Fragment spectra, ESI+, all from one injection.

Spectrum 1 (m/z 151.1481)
15-100% at m/z 151.1482 [C11H19+ precursor] 109.1016 [C8H13+ (C3H6 lost)] 95.0860 [C7H11+ (C4H8 lost)] 81.0705 [C6H9+ (C5H10 lost)].
0-15% at m/z 123.1171 [C9H15+ (C2H4 lost)] 109.0654 107.0860 93.0704 83.0861 79.0548.
Call: Ion formula C11H19+; adduct and structure open. tR 467 s.

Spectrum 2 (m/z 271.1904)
15-100% at m/z 235.1692 [C15H23O2+ (2 H2O lost)] 217.1587 [C15H21O+ (3 H2O lost)] 189.1638 [C14H21+ (CH6O4 lost)] 149.1325 [C11H17+ (C4H10O4 lost)] 119.0857 [C9H11+ (C6H16O4 lost)] 115.0756 [C6H11O2+ (C9H16O2 lost)] 109.1015 [C8H13+ (C7H14O4 lost)] 107.0859 [C8H11+ (C7H16O4 lost)] 95.0860 [C7H11+ (C8H16O4 lost)].
0-15% at m/z 253.1797.
Call: C15H27O4+; most likely C15H26O4 as [M+H]+. No structure assigned. tR 468 s.

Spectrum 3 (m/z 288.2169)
15-100% at m/z 253.1798 [C15H25O3+ (H2O + NH3 lost)] 235.1691 [C15H23O2+ (2 H2O + NH3 lost)] 225.1848 [C14H25O2+ (CH5NO2 lost)] 217.1587 [C15H21O+ (H9NO3 lost)] 207.1743 [C14H23O+ (CH7NO3 lost)] 189.1638 [C14H21+ (CH9NO4 lost)] 149.1325 [C11H17+ (C4H13NO4 lost)] 115.0756 [C6H11O2+ (C9H19NO2 lost)] 109.1015 [C8H13+ (C7H17NO4 lost)] 97.0652 [C6H9O+ (C9H21NO3 lost)].
Call: C15H30NO4+; most likely C15H26O4 as [M+NH4]+. No structure assigned. tR 469 s.

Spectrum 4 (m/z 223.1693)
15-100% at m/z 163.1118 [C11H15O+ (C3H8O lost)] 149.1326 [C11H17+ (C3H6O2 lost)] 149.0235 147.1169 [C11H15+ (C3H8O2 lost)] 145.1013 [C11H13+ (C3H10O2 lost)] 123.0807 121.1015 119.0858 [C9H11+ (C5H12O2 lost)] 109.1016 [C8H13+ (C6H10O2 lost)] 107.0859 [C8H11+ (C6H12O2 lost)].
Call: Ion formula C14H23O2+; adduct and structure open. tR 473 s.

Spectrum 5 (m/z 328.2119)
15-100% at m/z 293.1752 [C17H25O4+ (H2O + NH3 lost)] 167.1068 [C10H15O2+ (C7H15NO3 lost)] 139.0755 [C8H11O2+ (C9H19NO3 lost)] 123.0807 121.1014 111.0444 [C6H7O2+] 107.0859 [C8H11+] 99.0445 [C5H7O2+] 97.0653 [C6H9O+] 95.0860 [C7H11+].
Call: C17H30NO5+; most likely C17H26O5 as [M+NH4]+. No structure assigned. tR 474 s.
Structure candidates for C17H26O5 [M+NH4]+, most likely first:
  Botrydial, CC(=O)OC1CC(C)C(C=O)C2(O)C1C(C)(C)CC2(C)C=O 12%
  something else 88%

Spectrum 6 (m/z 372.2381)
15-100% at m/z 337.2017 [C19H29O5+ (H2O + NH3 lost)] 291.1956 [C18H27O3+ (CH7NO3 lost)] 169.0861 [C9H13O3+] 153.0911 [C9H13O2+] 123.0807 121.1014 113.0601 [C6H9O2+] 111.0808 [C7H11O+] 109.0651 [C7H9O+] 97.0653 [C6H9O+].
Call: Ion formula C19H34NO6+; adduct and structure open. tR 475 s.

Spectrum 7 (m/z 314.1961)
15-100% at m/z 297.1696 169.0860 [C9H13O3+ (C7H15NO2 lost)] 109.0651 [C7H9O+].
0-15% at m/z 279.1592 [C16H23O4+ (H2O + NH3 lost)] 261.1484 251.1640 123.0806 113.0600 [C6H9O2+] 111.0444 [C6H7O2+] 81.0705 [C6H9+].
Call: C16H28NO5+; most likely C16H24O5 as [M+NH4]+. No structure assigned. tR 476 s.

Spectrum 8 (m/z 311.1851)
15-100% at m/z 137.0962 123.0807 121.1013 111.0807 [C7H11O+] 109.1015 [C8H13+] 109.0652 [C7H9O+] 107.0859 [C8H11+] 99.0446 [C5H7O2+] 97.0653 [C6H9O+] 95.0860 [C7H11+].
Call: Ion formula C17H27O5+; adduct and structure open. tR 476 s.

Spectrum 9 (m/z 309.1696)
15-100% at m/z 309.1689 [C17H25O5+ precursor] 291.1594 [C17H23O4+ (H2O lost)] 231.1379 [C15H19O2+ (C2H6O3 lost)] 181.0859 [C10H13O3+ (C7H12O2 lost)] 139.0755 [C8H11O2+ (C9H14O3 lost)] 137.0963 123.0807 121.1016 109.0651 [C7H9O+] 97.0653 [C6H9O+].
Call: Best ion formula, uncertain: C17H25O5+. tR 478 s.

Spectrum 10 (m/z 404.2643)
15-100% at m/z 157.0861 [C8H13O3+] 123.0807 111.0808 [C7H11O+] 101.0601 [C5H9O2+] 99.0445 [C5H7O2+] 97.0653 [C6H9O+].
0-15% at m/z 115.0757 [C6H11O2+] 113.0600 [C6H9O2+] 109.1015 [C8H13+] 95.0860 [C7H11+].
Call: C20H38NO7+; most likely C20H34O7 as [M+NH4]+. No structure assigned. tR 479 s.

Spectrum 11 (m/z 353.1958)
15-100% at m/z 353.1947 [C19H29O6+ precursor] 335.1854 225.1113 169.0860 [C9H13O3+ (C10H16O3 lost)] 139.0754 [C8H11O2+] 123.0807 121.1015 111.0445 [C6H7O2+] 109.0652 [C7H9O+] 97.0653 [C6H9O+].
Call: Ion formula C19H29O6+; adduct and structure open. This ion alone may not settle the call. tR 482 s.

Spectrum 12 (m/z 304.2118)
15-100% at m/z 255.1228 171.1016 [C9H15O3+ (C6H15NO2 lost)] 153.0910 [C9H13O2+ (C6H17NO3 lost)] 125.0963 [C8H13O+ (C7H17NO4 lost)] 123.1171 [C9H15+ (C6H15NO5 lost)] 113.0601 [C6H9O2+ (C9H21NO3 lost)] 111.0808 [C7H11O+ (C8H19NO4 lost)] 111.0444 [C6H7O2+ (C9H23NO3 lost)] 99.0445 [C5H7O2+] 83.0861 [C6H11+].
Call: C15H30NO5+; most likely C15H26O5 as [M+NH4]+. No structure assigned. tR 484 s.

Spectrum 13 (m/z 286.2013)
15-100% at m/z 269.1747 [C15H25O4+ (NH3 lost)] 251.1642 [C15H23O3+ (H2O + NH3 lost)] 233.1537 [C15H21O2+ (2 H2O + NH3 lost)] 211.1329 [C12H19O3+ (C3H9NO lost)] 193.1224 [C12H17O2+ (C3H11NO2 lost)] 191.1431 [C13H19O+ (C2H9NO3 lost)] 141.0911 [C8H13O2+ (C7H15NO2 lost)] 123.0807 115.0757 [C6H11O2+ (C9H17NO2 lost)] 109.1015 [C8H13+ (C7H15NO4 lost)].
Call: C15H28NO4+; most likely C15H24O4 as [M+NH4]+. No structure assigned. tR 488 s.

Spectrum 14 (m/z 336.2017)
15-100% at m/z 155.1068 [C9H15O2+ (C6H15NO5 lost)] 137.0962 123.0807 111.0808 [C7H11O+] 109.1016 [C8H13+] 99.0445 [C5H7O2+] 97.0653 [C6H9O+] 95.0860 [C7H11+] 95.0497 [C6H7O+] 93.0704 [C7H9+].
Call: Ion formula C15H30NO7+; adduct and structure open. tR 489 s.

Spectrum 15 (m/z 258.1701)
15-100% at m/z 183.1017 [C10H15O3+ (C3H9NO lost)] 141.0910 [C8H13O2+ (C5H11NO2 lost)] 123.0807 109.0652 [C7H9O+ (C6H15NO3 lost)] 101.0602 [C5H9O2+ (C8H15NO2 lost)].
0-15% at m/z 191.1067 [C12H15O2+ (CH9NO2 lost)] 173.0962 [C12H13O+ (CH11NO3 lost)] 149.0962 [C10H13O+ (C3H11NO3 lost)] 123.1169 [C9H15+ (C4H9NO4 lost)] 121.1014.
Call: C13H24NO4+; most likely C13H20O4 as [M+NH4]+. No structure assigned. tR 490 s.
Structure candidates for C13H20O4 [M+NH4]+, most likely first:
  CC(=O)CC1CCC2OC3CC2(COC3C)O1 30%
  methyl 2-oxo-1-(3-oxobutyl)cycloheptane-1-carboxylate, COC(=O)C1(CCC(C)=O)CCCCCC1=O 12%
  something else 58%

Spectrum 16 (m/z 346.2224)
15-100% at m/z 219.1381 [C14H19O2+ (C3H13NO4 lost)] 169.0861 [C9H13O3+ (C8H19NO3 lost)] 153.0911 [C9H13O2+ (C8H19NO4 lost)] 133.1013 [C10H13+] 123.0807 109.0652 [C7H9O+] 99.0446 [C5H7O2+] 97.0653 [C6H9O+].
0-15% at m/z 111.0808 [C7H11O+] 101.0602 [C5H9O2+].
Call: Best ion formula, uncertain: C17H32NO6+. tR 490 s.

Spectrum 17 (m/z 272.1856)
15-100% at m/z 141.0910 [C8H13O2+ (C6H13NO2 lost)] 137.0961 123.0806 99.0445 [C5H7O2+ (C9H19NO2 lost)] 97.0653 [C6H9O+ (C8H17NO3 lost)] 95.0860 [C7H11+ (C7H15NO4 lost)].
0-15% at m/z 109.1015 [C8H13+ (C6H13NO4 lost)] 101.0601 [C5H9O2+ (C9H17NO2 lost)] 99.0808 [C6H11O+ (C8H15NO3 lost)] 79.0548 [C6H7+ (C8H19NO4 lost)].
Call: Ion formula C14H26NO4+; adduct and structure open. tR 491 s.

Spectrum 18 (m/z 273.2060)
15-100% at m/z 227.2006 [C14H27O2+ (CH2O2 lost)] 191.1795 [C14H23+ (CH6O4 lost)] 151.1482 [C11H19+ (C4H10O4 lost)] 149.1326 [C11H17+ (C4H12O4 lost)] 135.1170 [C10H15+ (C5H14O4 lost)] 121.1015 109.1015 [C8H13+ (C7H16O4 lost)] 107.0859 [C8H11+ (C7H18O4 lost)] 99.0445 [C5H7O2+ (C10H22O2 lost)] 95.0860 [C7H11+ (C8H18O4 lost)].
Call: C15H29O4+; most likely C15H28O4 as [M+H]+. No structure assigned. tR 494 s.

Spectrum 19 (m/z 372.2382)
15-100% at m/z 169.0860 [C9H13O3+] 153.0910 [C9H13O2+] 123.0807 113.0601 [C6H9O2+] 111.0808 [C7H11O+] 109.0652 [C7H9O+] 101.0601 [C5H9O2+] 99.0445 [C5H7O2+] 97.0653 [C6H9O+] 95.0860 [C7H11+].
Call: C19H34NO6+; most likely C19H30O6 as [M+NH4]+. No structure assigned. tR 495 s.

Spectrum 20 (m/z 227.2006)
15-100% at m/z 167.1068 151.1483 [C11H19+ (C3H8O2 lost)] 149.0963 135.1170 123.0807 121.1015 109.1016 [C8H13+ (C6H14O2 lost)] 107.0860 [C8H11+ (C6H16O2 lost)] 99.0810 [C6H11O+ (C8H16O lost)] 95.0861 [C7H11+ (C7H16O2 lost)].
Call: Ion formula C14H27O2+; adduct and structure open. tR 496 s.

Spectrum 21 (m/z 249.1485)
15-100% at m/z 249.1483 [C15H21O3+ precursor] 187.1482 [C14H19+ (CH2O3 lost)] 123.0807 111.0444 [C6H7O2+ (C9H14O lost)].
0-15% at m/z 231.1380 [C15H19O2+ (H2O lost)] 207.1379 [C13H19O2+ (C2H2O lost)] 189.1273 [C13H17O+ (C2H4O2 lost)] 161.1326 [C12H17+ (C3H4O3 lost)] 121.1014 107.0859 [C8H11+ (C7H10O3 lost)].
Call: Ion formula C15H21O3+; adduct and structure open. tR 498 s.

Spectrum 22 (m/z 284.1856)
15-100% at m/z 267.1591 [C15H23O4+ (NH3 lost)] 139.0754 [C8H11O2+ (C7H15NO2 lost)] 97.0653 [C6H9O+ (C9H17NO3 lost)].
0-15% at m/z 249.1485 [C15H21O3+ (H2O + NH3 lost)] 231.1380 221.1537 207.1380 [C13H19O2+ (C2H7NO2 lost)] 203.1432 [C14H19O+ (CH7NO3 lost)] 189.1275 111.0809.
Call: C15H26NO4+; most likely C15H22O4 as [M+NH4]+. No structure assigned. tR 502 s.

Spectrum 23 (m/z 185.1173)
15-100% at m/z 153.0911 [C9H13O2+ (CH4O lost)] 125.0963 [C8H13O+ (C2H4O2 lost)] 111.0808 [C7H11O+ (C3H6O2 lost)] 111.0444 [C6H7O2+ (C4H10O lost)] 107.0859 [C8H11+ (C2H6O3 lost)] 99.0809 [C6H11O+ (C4H6O2 lost)].
0-15% at m/z 171.1017 [C9H15O3+ (CH2 lost)] 93.0704 [C7H9+ (C3H8O3 lost)] 84.9603 83.0861 [C6H11+ (C4H6O3 lost)].
Call: Ion formula C10H17O3+; adduct and structure open. tR 504 s.

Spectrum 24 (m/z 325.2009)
15-100% at m/z 267.1594 [C15H23O4+ (C3H6O lost)] 169.0862 [C9H13O3+ (C9H16O2 lost)] 139.0755 [C8H11O2+ (C10H18O3 lost)] 123.0807 121.1015 113.0601 [C6H9O2+] 111.0808 [C7H11O+] 109.0653 [C7H9O+] 99.0446 [C5H7O2+] 97.0653 [C6H9O+].
Call: Ion formula C18H29O5+; adduct and structure open. tR 505 s.

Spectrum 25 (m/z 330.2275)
15-100% at m/z 157.0861 [C8H13O3+ (C9H19NO2 lost)] 137.0962 123.0807 119.0858 [C9H11+] 111.0808 [C7H11O+] 109.1016 [C8H13+] 101.0602 [C5H9O2+] 99.0445 [C5H7O2+] 97.0653 [C6H9O+] 95.0861 [C7H11+].
Call: Ion formula C17H32NO5+; adduct and structure open. tR 505 s.

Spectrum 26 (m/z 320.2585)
15-100% at m/z 320.2585 [C20H34NO2+ precursor] 156.1384 [C9H18NO+ (C11H16O lost)] 113.0601 [C6H9O2+].
0-15% at m/z 138.1278 [C9H16N+ (C11H18O2 lost)] 115.0994 114.0916 [C6H12NO+] 111.0808 [C7H11O+] 101.0601 [C5H9O2+] 98.0969 [C6H12N+] 97.0653 [C6H9O+].
Call: C20H34NO2+; most likely C20H33NO2 as [M+H]+. No structure assigned. tR 508 s.

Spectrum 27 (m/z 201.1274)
15-100% at m/z 201.1274 [C14H17O+ precursor] 186.1041 [C13H14O+•] 173.1326 [C13H17+ (CO lost)] 158.1091 [C12H14+•] 145.1013 [C11H13+ (C3H4O lost)] 123.1171 81.0705 [C6H9+ (C8H8O lost)].
0-15% at m/z 169.1226 151.1118 [C10H15O+ (C4H2 lost)] 131.0858 [C10H11+ (C4H6O lost)].
Call: Ion formula C14H17O+; adduct and structure open. tR 510 s.

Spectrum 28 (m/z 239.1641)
15-100% at m/z 179.1069 [C11H15O2+ (C3H8O lost)] 175.1483 [C13H19+ (CH2O2 + H2O lost)] 151.0755 [C9H11O2+ (C5H12O lost)] 137.0962 135.1170 [C10H15+ (C4H8O3 lost)] 123.0807 121.1015 119.0859 [C9H11+ (C5H12O3 lost)] 109.1016 [C8H13+ (C6H10O3 lost)] 95.0861 [C7H11+ (C7H12O3 lost)].
Call: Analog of Walleminone (C=C1CC(O)C(O)C(C)C(=O)CC2C1CC2(C)C); mass difference -14.0157, -CH2. That gives C14H22O3 ([M+H]+). Probably one CH2 fewer (demethylated form or lower homolog); the site is not known. The scaffold is a hypothesis. tR 510 s.

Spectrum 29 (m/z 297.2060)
15-100% at m/z 279.1954 261.1850 [C17H25O2+ (2 H2O lost)] 201.1638 [C15H21+ (C2H8O4 lost)] 175.1483 [C13H19+ (C4H10O4 lost)] 161.1325 [C12H17+ (C5H12O4 lost)] 159.1170 [C12H15+ (C5H14O4 lost)] 145.1013 [C11H13+ (C6H16O4 lost)] 135.1170 [C10H15+ (C7H14O4 lost)] 119.0858 [C9H11+ (C8H18O4 lost)] 109.1015 [C8H13+ (C9H16O4 lost)].
Call: Ion formula C17H29O4+; adduct and structure open. tR 513 s.

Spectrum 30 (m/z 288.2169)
15-100% at m/z 239.1641 [C14H23O3+ (CH7NO lost)] 221.1536 [C14H21O2+ (CH9NO2 lost)] 193.1588 [C13H21O+ (C2H9NO3 lost)] 175.1482 [C13H19+ (C2H11NO4 lost)] 135.1169 [C10H15+ (C5H15NO4 lost)] 119.0858 [C9H11+ (C6H19NO4 lost)] 99.0445 [C5H7O2+ (C10H23NO2 lost)] 97.0653 [C6H9O+ (C9H21NO3 lost)].
0-15% at m/z 211.1693 [C13H23O2+ (C2H7NO2 lost)] 123.1170 [C9H15+ (C6H15NO4 lost)].
Call: C15H30NO4+; most likely C15H26O4 as [M+NH4]+. No structure assigned. tR 515 s.

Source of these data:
Source given for the study: environmental samples
Mass spectrometer: Q Exactive
Extract: solid-phase extraction, PPL cartridge
Setting: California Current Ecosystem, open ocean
Material: seawater dissolved organic matter
Data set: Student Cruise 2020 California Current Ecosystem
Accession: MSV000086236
